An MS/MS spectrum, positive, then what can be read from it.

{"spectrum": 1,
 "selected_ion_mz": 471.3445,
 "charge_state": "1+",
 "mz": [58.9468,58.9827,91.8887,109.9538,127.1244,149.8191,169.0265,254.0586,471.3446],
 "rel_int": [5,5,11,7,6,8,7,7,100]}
No annotation. Eluted at 6.9 min.

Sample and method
Organism or sample type: Homo sapiens
MS platform: Q Exactive
Study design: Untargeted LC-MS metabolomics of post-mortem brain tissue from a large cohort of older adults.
Material: brain tissue
Title: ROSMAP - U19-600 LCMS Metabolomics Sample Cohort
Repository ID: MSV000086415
